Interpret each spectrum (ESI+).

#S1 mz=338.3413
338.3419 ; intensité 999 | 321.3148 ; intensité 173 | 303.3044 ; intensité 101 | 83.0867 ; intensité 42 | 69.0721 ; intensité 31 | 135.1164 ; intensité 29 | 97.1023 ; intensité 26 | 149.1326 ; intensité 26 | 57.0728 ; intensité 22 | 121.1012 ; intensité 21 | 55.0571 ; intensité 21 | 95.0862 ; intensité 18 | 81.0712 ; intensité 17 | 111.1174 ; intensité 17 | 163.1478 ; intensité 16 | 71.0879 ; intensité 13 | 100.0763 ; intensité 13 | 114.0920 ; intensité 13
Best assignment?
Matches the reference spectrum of FA 22:1 amide: C22H43NO, ion [M+H]+. The chain is known only by its carbons and double bonds. Belongs to fatty acid amide. RT = 4.6 min.
Peak formulas, by exact mass: 338.3419 = precursor; 321.3148 = C22H41O+ loss of NH3; 303.3044 = C22H39+ loss of H2O + NH3; 163.1478 = C12H19+ loss of C10H25NO; 149.1326 = C11H17+ loss of C11H27NO; 135.1164 = C10H15+; 121.1012 = C9H13+; 114.0920 = C6H12NO+; 111.1174 = C8H15+; 100.0763 = C5H10NO+; 97.1023 = C7H13+; 95.0862 = C7H11+; 83.0867 = C6H11+; 81.0712 = C6H9+

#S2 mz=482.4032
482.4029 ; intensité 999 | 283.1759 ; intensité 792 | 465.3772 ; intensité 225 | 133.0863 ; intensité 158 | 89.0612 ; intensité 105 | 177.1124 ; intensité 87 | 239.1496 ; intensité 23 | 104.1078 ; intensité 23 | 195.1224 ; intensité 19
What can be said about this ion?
C25H56NO7+; most likely C25H52O7 as [M+NH4]+. No structure assigned. Class: Organooxygen compounds. (p = 0.94). RT = 2.1 min.
Peak formulas, by exact mass: 482.4029 = precursor; 465.3772 = C25H53O7+ loss of NH3; 283.1759 = C12H27O7+ loss of C13H29N
Ranked candidates for C25H52O7 [M+NH4]+: CCCCCCCCCCCCCOCCOCCOCCOCCOCCOCCO, p=22%; CCCCCCCCCCCC(C)OCCOCCOCCOCCOCCOCCO (in silico), p=10%; none of these, p=68%

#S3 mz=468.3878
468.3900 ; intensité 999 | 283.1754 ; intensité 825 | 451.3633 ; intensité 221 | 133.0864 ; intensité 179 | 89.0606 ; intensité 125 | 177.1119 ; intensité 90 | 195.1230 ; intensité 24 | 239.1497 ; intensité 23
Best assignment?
C24H54NO7+; most likely C24H50O7 as [M+NH4]+. No structure assigned. Class: Organooxygen compounds. (p = 0.98). RT = 1.7 min.
Peak formulas, by exact mass: 468.3900 = precursor; 451.3633 = C24H51O7+ loss of NH3; 283.1754 = C12H27O7+ loss of C12H27N
Ranked candidates for C24H50O7 [M+NH4]+: Hexaethylene glycol monododecyl ether, CCCCCCCCCCCCOCCOCCOCCOCCOCCOCCO, p=45%; CCCCCCCCCCC(C)OCCOCCOCCOCCOCCOCCO (in silico), p=4%; CCCCCCCC(CCCC)OCCOCCOCCOCCOCCOCCO, p=3%; none of these, p=48%

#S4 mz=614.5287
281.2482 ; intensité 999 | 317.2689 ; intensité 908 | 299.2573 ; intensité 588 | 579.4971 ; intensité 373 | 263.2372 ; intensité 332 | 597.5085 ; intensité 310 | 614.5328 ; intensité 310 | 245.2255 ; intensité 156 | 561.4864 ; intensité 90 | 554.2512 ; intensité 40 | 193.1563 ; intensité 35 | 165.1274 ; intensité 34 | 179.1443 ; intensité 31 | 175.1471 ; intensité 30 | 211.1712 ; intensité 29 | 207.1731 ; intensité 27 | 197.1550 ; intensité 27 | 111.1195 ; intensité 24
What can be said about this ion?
Composition C36H72NO6+; not identified further. (p = 0.95). RT = 3.0 min.
Peak formulas, by exact mass: 614.5328 = precursor; 597.5085 = C36H69O6+ loss of NH3; 579.4971 = C36H67O5+ loss of H2O + NH3; 561.4864 = C36H65O4+ loss of 2 H2O + NH3; 317.2689 = C18H37O4+; 299.2573 = C18H35O3+; 281.2482 = C18H33O2+; 263.2372 = C18H31O+; 245.2255 = C18H29+

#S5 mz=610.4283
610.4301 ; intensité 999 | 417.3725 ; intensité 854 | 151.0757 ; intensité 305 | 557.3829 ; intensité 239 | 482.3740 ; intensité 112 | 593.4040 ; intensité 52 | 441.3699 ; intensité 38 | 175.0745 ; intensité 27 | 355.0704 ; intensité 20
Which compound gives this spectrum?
C34H60NO8+; most likely C34H56O8 as [M+NH4]+. No structure assigned. Class: Prenol lipids. (p = 1.00). RT = 3.1 min.
Peak formulas, by exact mass: 610.4301 = precursor; 593.4040 = C34H57O8+ loss of NH3; 557.3829 = C34H53O6+ loss of 2 H2O + NH3; 482.3740 = C32H50O3+•; 417.3725 = C28H49O2+ loss of C6H11NO6; 151.0757 = C9H11O2+
Ranked candidates for C34H56O8 [M+NH4]+: Cc1c(OC2OC(C(=O)O)C(O)C(O)C2O)cc2c(c1C)OC(C)(CCCC(C)CCCC(C)CCCC(C)C)CC2 (in silico), p=19%; none of these, p=81%

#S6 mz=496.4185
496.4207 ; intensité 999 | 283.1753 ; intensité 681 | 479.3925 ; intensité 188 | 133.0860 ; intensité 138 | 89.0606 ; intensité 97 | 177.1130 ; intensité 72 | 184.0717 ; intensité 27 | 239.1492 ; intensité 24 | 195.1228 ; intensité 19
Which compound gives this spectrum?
C26H58NO7+; most likely C26H54O7 as [M+NH4]+. No structure assigned. Class: Organooxygen compounds. (p = 0.99). RT = 2.5 min.
Peak formulas, by exact mass: 496.4207 = precursor; 479.3925 = C26H55O7+ loss of NH3; 283.1753 = C12H27O7+
Ranked candidates for C26H54O7 [M+NH4]+: 3,6,9,12,15,18-Hexaoxadotriacontan-1-ol, CCCCCCCCCCCCCCOCCOCCOCCOCCOCCOCCO, p=30%; CCCCCCCCCCCCC(C)OCCOCCOCCOCCOCCOCCO (in silico), p=7%; none of these, p=63%

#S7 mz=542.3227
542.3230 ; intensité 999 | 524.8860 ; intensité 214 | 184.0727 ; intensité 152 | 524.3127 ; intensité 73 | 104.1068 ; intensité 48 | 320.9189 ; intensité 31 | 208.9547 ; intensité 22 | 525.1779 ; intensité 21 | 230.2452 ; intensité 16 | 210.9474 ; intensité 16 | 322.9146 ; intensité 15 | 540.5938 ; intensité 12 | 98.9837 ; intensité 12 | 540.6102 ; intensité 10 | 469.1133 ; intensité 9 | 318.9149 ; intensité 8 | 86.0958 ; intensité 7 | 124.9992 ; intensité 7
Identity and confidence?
Lipid: LPC 20:5 (C28H48NO7P, [M+H]+). RT = 1.1 min.
Peak formulas, by exact mass: 542.3230 = precursor; 524.3127 = C28H47NO6P+ loss of H2O; 184.0727 = C5H15NO4P+; 104.1068 = C5H14NO+; 98.9837 = H4O4P+

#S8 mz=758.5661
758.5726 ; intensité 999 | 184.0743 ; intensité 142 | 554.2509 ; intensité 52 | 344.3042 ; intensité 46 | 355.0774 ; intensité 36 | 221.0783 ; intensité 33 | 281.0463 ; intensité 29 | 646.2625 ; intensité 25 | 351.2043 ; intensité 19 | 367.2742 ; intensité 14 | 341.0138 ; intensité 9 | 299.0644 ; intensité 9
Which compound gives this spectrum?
PC 34:2, C42H80NO8P, [M+H]+; phosphatidylcholine by its class-specific fragments. RT = 3.3 min.
Peak formulas, by exact mass: 758.5726 = precursor; 184.0743 = C5H15NO4P+

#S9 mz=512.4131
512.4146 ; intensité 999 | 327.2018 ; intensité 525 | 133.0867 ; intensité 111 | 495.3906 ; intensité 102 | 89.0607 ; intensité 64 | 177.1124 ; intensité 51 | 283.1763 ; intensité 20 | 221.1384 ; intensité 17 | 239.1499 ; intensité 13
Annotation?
C26H58NO8+; most likely C26H54O8 as [M+NH4]+. No structure assigned. Class: Organooxygen compounds. (p = 0.97). RT = 1.7 min.
Peak formulas, by exact mass: 512.4146 = precursor; 495.3906 = C26H55O8+ loss of NH3; 327.2018 = C14H31O8+ loss of C12H27N; 177.1124 = C8H17O4+; 133.0867 = C6H13O3+; 89.0607 = C4H9O2+
Ranked candidates for C26H54O8 [M+NH4]+: Dodecylheptaglycol, CCCCCCCCCCCCOCCOCCOCCOCCOCCOCCOCCO, p=18%; CCCCCCCCCCC(C)OCCOCCOCCOCCOCCOCCOCCO (in silico), p=7%; CCCCCCCC(CCCC)OCCOCCOCCOCCOCCOCCOCCO, p=6%; none of these, p=69%

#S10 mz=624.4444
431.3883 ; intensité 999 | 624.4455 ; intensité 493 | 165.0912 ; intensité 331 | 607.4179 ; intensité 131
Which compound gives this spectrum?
C35H62NO8+; most likely C35H58O8 as [M+NH4]+. No structure assigned. Class: Prenol lipids. (p = 1.00). RT = 3.2 min.
Peak formulas, by exact mass: 624.4455 = precursor; 607.4179 = C35H59O8+ loss of NH3; 431.3883 = C29H51O2+ loss of C6H11NO6; 165.0912 = C10H13O2+
Ranked candidates for C35H58O8 [M+NH4]+: Cc1c(C)c2c(c(C)c1OC1OC(C(=O)O)C(O)C(O)C1O)CCC(C)(CCCC(C)CCCC(C)CCCC(C)C)O2 (in silico), p=23%; none of these, p=77%

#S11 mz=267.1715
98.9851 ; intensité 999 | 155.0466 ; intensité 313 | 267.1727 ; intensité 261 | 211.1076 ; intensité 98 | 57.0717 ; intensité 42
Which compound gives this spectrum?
Best structure, with high confidence: Tributyl phosphate, CCCCOP(=O)(OCCCC)OCCCC (C12H27O4P, [M+H]+). Class: Organic phosphoric acids and derivatives. (p = 0.92). RT = 1.2 min.
Peak formulas, by exact mass: 267.1727 = precursor; 155.0466 = C4H12O4P+ loss of C8H16; 98.9851 = H4O4P+ loss of C12H24
Ranked candidates for C12H27O4P [M+H]+: Tributyl phosphate, CCCCOP(=O)(OCCCC)OCCCC, p=92%; none of these, p=8%

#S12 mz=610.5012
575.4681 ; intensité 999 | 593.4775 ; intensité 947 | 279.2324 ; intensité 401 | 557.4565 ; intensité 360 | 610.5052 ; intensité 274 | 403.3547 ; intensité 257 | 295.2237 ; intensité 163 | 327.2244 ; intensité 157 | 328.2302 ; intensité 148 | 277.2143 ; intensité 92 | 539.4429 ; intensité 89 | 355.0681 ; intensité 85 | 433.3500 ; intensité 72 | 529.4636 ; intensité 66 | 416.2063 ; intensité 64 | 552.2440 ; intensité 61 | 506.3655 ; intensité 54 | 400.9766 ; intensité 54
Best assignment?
C36H68NO6+; most likely C36H64O6 as [M+NH4]+. No structure assigned. (p = 0.96). RT = 2.5 min.
Peak formulas, by exact mass: 610.5052 = precursor; 593.4775 = C36H65O6+ loss of NH3; 575.4681 = C36H63O5+ loss of H2O + NH3; 557.4565 = C36H61O4+ loss of 2 H2O + NH3; 529.4636 = C35H61O3+ loss of CH7NO3; 433.3500 = C24H49O6+ loss of C12H19N; 279.2324 = C18H31O2+

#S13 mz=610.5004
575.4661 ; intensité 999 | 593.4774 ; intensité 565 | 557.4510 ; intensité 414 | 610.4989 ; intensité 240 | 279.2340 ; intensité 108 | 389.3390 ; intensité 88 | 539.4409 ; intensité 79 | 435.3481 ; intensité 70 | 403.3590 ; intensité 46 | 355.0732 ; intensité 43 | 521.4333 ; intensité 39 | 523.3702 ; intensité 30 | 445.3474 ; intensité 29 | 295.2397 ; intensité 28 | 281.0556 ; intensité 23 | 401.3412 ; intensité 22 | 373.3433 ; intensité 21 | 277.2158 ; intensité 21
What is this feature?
C36H68NO6+; most likely C36H64O6 as [M+NH4]+. No structure assigned. (p = 0.97). RT = 2.0 min.
Peak formulas, by exact mass: 610.4989 = precursor; 593.4774 = C36H65O6+ loss of NH3; 575.4661 = C36H63O5+ loss of H2O + NH3; 435.3481 = C27H47O4+ loss of C9H21NO2; 403.3590 = C27H47O2+; 279.2340 = C18H31O2+

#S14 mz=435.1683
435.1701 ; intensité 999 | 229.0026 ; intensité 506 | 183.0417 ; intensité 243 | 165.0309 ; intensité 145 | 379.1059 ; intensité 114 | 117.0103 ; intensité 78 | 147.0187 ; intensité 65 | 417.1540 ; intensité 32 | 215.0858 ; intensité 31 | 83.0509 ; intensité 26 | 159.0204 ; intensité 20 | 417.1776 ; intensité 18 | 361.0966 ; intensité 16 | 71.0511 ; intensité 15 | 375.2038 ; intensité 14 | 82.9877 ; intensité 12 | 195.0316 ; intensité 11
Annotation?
C19H33O7P2+; most likely C19H32O7P2 as [M+H]+. No structure assigned. Class: Benzene and substituted derivatives. (p = 0.94). RT = 2.0 min.
Peak formulas, by exact mass: 435.1701 = precursor; 379.1059 = C15H25O7P2+ loss of C4H8; 229.0026 = C5H11O6P2+; 215.0858 = C17H11+; 165.0309 = C5H10O4P+
Ranked candidates for C19H32O7P2 [M+H]+: CC(C)(C)c1ccc(OP2OCC(CO)(COP(O)O)CO2)c(C(C)(C)C)c1 (in silico), p=20%; none of these, p=80%

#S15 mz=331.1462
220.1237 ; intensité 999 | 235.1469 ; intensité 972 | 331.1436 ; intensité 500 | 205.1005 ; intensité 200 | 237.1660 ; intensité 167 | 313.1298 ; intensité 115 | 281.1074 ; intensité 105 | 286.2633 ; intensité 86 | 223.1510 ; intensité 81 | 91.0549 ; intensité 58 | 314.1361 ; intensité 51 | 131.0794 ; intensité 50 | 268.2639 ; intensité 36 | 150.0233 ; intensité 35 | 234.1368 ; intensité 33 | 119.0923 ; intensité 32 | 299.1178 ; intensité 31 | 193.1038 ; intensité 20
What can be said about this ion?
No confident match or formula. RT = 2.0 min

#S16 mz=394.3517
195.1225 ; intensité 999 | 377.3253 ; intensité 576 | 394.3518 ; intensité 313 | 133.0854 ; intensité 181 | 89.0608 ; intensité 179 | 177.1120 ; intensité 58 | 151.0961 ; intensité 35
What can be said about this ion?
C21H48NO5+; most likely C21H44O5 as [M+NH4]+. No structure assigned. Class: Organooxygen compounds. (p = 0.95). RT = 2.2 min.
Peak formulas, by exact mass: 394.3518 = precursor; 377.3253 = C21H45O5+ loss of NH3; 195.1225 = C8H19O5+ loss of C13H29N
Ranked candidates for C21H44O5 [M+NH4]+: 2-[2-[2-(2-tridecoxyethoxy)ethoxy]ethoxy]ethanol, CCCCCCCCCCCCCOCCOCCOCCOCCO, p=26%; 2-[2-[2-[2-(11-methyldodecoxy)ethoxy]ethoxy]ethoxy]ethanol, CC(C)CCCCCCCCCCOCCOCCOCCOCCO, p=3%; none of these, p=71%

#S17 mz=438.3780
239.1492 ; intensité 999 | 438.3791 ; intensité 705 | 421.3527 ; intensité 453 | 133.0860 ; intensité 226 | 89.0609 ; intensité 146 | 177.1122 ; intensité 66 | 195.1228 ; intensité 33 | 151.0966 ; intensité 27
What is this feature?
C23H52NO6+; most likely C23H48O6 as [M+NH4]+. No structure assigned. Class: Organooxygen compounds. (p = 0.98). RT = 2.2 min.
Peak formulas, by exact mass: 438.3791 = precursor; 421.3527 = C23H49O6+ loss of NH3; 239.1492 = C10H23O6+ loss of C13H29N
Ranked candidates for C23H48O6 [M+NH4]+: 2-[2-[2-[2-(2-tridecoxyethoxy)ethoxy]ethoxy]ethoxy]ethanol, CCCCCCCCCCCCCOCCOCCOCCOCCOCCO, p=20%; CCCCCCCCCCCC(C)OCCOCCOCCOCCOCCO (in silico), p=8%; CC(C)CC(C)CCCC(C)CCOCCOCCOCCOCCOCCO, p=3%; none of these, p=69%

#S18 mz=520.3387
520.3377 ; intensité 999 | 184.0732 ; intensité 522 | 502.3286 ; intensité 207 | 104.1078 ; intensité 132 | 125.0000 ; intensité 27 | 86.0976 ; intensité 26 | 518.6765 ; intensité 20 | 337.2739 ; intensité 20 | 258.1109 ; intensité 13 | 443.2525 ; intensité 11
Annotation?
lysophosphatidylcholine; LPC 18:2; C26H50NO7P; [M+H]+. The chain is known only by its carbons and double bonds. RT = 1.4 min.
Peak formulas, by exact mass: 520.3377 = precursor; 502.3286 = C26H49NO6P+ loss of H2O; 184.0732 = C5H15NO4P+; 125.0000 = C2H6O4P+; 104.1078 = C5H14NO+; 86.0976 = C5H12N+

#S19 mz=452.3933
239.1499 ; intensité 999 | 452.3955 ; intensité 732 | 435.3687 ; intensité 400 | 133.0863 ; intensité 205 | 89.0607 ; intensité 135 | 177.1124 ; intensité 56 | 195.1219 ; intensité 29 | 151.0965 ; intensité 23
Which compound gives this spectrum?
C24H54NO6+; most likely C24H50O6 as [M+NH4]+. No structure assigned. Class: Organooxygen compounds. (p = 0.98). RT = 2.6 min.
Peak formulas, by exact mass: 452.3955 = precursor; 435.3687 = C24H51O6+ loss of NH3; 239.1499 = C10H23O6+
Ranked candidates for C24H50O6 [M+NH4]+: CCCCCCCCCCCCCCOCCOCCOCCOCCOCCO, p=43%; CCCCCCCCCCCCC(C)OCCOCCOCCOCCOCCO (in silico), p=5%; none of these, p=52%

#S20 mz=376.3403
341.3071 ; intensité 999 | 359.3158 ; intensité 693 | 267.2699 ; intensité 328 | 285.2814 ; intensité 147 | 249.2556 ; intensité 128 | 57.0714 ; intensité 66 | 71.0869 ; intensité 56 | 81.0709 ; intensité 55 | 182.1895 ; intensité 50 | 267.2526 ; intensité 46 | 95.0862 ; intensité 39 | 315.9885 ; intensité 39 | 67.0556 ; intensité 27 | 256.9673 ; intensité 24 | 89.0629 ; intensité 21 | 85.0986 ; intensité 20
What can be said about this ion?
C21H46NO4+; most likely C21H42O4 as [M+NH4]+. No structure assigned. Class: Glycerolipids. (p = 0.99). RT = 3.8 min.
Peak formulas, by exact mass: 359.3158 = C21H43O4+ loss of NH3; 341.3071 = C21H41O3+ loss of H2O + NH3; 267.2699 = C18H35O+ loss of C3H11NO3; 182.1895 = C12H24N+ loss of C9H22O4; 81.0709 = C6H9+

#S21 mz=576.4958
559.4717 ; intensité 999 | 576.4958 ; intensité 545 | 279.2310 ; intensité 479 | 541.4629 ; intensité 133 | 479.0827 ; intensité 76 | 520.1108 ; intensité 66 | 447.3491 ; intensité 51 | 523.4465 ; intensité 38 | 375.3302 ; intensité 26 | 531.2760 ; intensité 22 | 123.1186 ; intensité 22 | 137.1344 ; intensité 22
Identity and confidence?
C36H66NO4+; most likely C36H62O4 as [M+NH4]+. No structure assigned. (p = 0.96). RT = 4.1 min.
Peak formulas, by exact mass: 576.4958 = precursor; 559.4717 = C36H63O4+ loss of NH3; 541.4629 = C36H61O3+ loss of H2O + NH3; 447.3491 = C28H47O4+ loss of C8H19N; 279.2310 = C18H31O2+

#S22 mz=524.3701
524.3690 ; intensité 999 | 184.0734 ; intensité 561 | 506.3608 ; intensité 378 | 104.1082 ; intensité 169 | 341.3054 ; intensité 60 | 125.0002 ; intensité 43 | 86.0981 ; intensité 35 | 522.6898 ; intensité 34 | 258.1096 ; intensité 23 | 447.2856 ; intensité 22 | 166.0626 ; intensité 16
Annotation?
[M+H]+ of LPC 18:0, C26H54NO7P (rule-based lipid annotation). RT = 2.5 min.
Peak formulas, by exact mass: 524.3690 = precursor; 506.3608 = C26H53NO6P+ loss of H2O; 447.2856 = C23H44O6P+ loss of C3H11NO; 341.3054 = C21H41O3+ loss of C5H14NO4P; 258.1096 = C8H21NO6P+; 184.0734 = C5H15NO4P+; 125.0002 = C2H6O4P+; 104.1082 = C5H14NO+

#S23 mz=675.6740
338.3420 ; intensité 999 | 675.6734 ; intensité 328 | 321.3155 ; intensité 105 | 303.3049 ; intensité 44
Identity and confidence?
Composition C44H87N2O2+; not identified further. Class: Fatty Acyls. (p = 0.98). RT = 4.6 min.
Peak formulas, by exact mass: 675.6734 = precursor; 338.3420 = C22H44NO+; 321.3155 = C22H41O+; 303.3049 = C22H39+

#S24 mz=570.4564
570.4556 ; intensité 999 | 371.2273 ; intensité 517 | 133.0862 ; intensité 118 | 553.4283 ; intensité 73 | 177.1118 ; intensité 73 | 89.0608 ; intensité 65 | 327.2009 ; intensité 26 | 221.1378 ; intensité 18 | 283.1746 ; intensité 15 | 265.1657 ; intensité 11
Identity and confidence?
C29H64NO9+; most likely C29H60O9 as [M+NH4]+. No structure assigned. Class: Organooxygen compounds. (p = 0.96). RT = 2.0 min.
Peak formulas, by exact mass: 570.4556 = precursor; 553.4283 = C29H61O9+ loss of NH3; 371.2273 = C16H35O9+ loss of C13H29N; 327.2009 = C14H31O8+; 177.1118 = C8H17O4+; 133.0862 = C6H13O3+; 89.0608 = C4H9O2+
Ranked candidates for C29H60O9 [M+NH4]+: CCCCCCCCCCCC(C)OCCOCCOCCOCCOCCOCCOCCOCCO, p=23%; CCCCCCCCCCCCCOCCOCCOCCOCCOCCOCCOCCOCCO, p=6%; CCCCCCC(CCCCCC)OCCOCCOCCOCCOCCOCCOCCOCCO (in silico), p=3%; none of these, p=68%

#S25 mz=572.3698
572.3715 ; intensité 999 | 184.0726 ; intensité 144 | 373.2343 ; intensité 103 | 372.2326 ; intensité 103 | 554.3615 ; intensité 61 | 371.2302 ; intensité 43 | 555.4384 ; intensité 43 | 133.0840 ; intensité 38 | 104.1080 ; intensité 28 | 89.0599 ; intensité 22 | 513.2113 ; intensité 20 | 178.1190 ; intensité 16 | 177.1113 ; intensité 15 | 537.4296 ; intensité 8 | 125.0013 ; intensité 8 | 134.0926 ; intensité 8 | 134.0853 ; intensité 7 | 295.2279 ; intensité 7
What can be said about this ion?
lysophosphatidylcholine; LPC 22:4; C30H54NO7P; [M+H]+. RT = 2.0 min.
Peak formulas, by exact mass: 572.3715 = precursor; 554.3615 = C30H53NO6P+ loss of H2O; 373.2343 = C16H38O7P+ loss of C14H17N; 372.2326 = C19H35NO4P+; 295.2279 = C18H31O3+; 184.0726 = C5H15NO4P+; 104.1080 = C5H14NO+

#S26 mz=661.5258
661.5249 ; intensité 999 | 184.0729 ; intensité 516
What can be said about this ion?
C36H74N2O6P+; most likely C36H73N2O6P as [M+H]+. No structure assigned. Class: Sphingolipids. (p = 0.99). RT = 4.9 min.
Peak formulas, by exact mass: 661.5249 = precursor; 184.0729 = C5H15NO4P+

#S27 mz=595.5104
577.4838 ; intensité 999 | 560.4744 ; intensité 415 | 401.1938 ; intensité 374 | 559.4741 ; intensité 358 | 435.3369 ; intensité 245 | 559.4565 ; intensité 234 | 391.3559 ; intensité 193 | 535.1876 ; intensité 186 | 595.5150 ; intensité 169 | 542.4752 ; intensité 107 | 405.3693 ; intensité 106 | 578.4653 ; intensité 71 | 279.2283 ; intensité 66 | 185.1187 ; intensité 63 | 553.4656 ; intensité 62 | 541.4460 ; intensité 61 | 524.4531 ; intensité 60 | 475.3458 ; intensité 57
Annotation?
No confident match or formula. RT = 2.4 min

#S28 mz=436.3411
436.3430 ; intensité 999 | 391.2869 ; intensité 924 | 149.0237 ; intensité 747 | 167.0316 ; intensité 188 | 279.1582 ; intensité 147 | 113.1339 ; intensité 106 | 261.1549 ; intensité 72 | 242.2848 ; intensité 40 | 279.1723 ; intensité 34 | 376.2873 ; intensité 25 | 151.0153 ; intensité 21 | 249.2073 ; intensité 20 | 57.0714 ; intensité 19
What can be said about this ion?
C26H46NO4+; most likely C26H42O4 as [M+NH4]+. No structure assigned. Class: Benzene and substituted derivatives. (p = 0.94). RT = 4.2 min.
Peak formulas, by exact mass: 436.3430 = precursor; 391.2869 = C24H39O4+ loss of C2H7N; 279.1582 = C16H23O4+ loss of C10H23N; 242.2848 = C16H36N+ loss of C10H10O4; 149.0237 = C8H5O3+

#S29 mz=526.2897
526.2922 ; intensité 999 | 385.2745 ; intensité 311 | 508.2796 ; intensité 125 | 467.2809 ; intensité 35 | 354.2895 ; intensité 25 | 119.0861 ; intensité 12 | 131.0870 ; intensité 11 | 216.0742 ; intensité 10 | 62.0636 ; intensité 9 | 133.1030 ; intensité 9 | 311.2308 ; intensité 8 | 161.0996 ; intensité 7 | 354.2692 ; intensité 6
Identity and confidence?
Fragments are those of a lysophosphatidylethanolamine. Mass fits LPE 22:6, C27H44NO7P, as [M+H]+. Double-bond position and branching are not determined. RT = 1.4 min.
Peak formulas, by exact mass: 526.2922 = precursor; 508.2796 = C27H43NO6P+ loss of H2O; 467.2809 = C25H42NO5P+•; 385.2745 = C25H37O3+ loss of C2H8NO4P

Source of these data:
Organism or sample type: Homo sapiens
Method: positive mode
Treatment: aromatase inhibitor therapy
Clinical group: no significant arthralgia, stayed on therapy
Material: serum
Time: 3 months
Study: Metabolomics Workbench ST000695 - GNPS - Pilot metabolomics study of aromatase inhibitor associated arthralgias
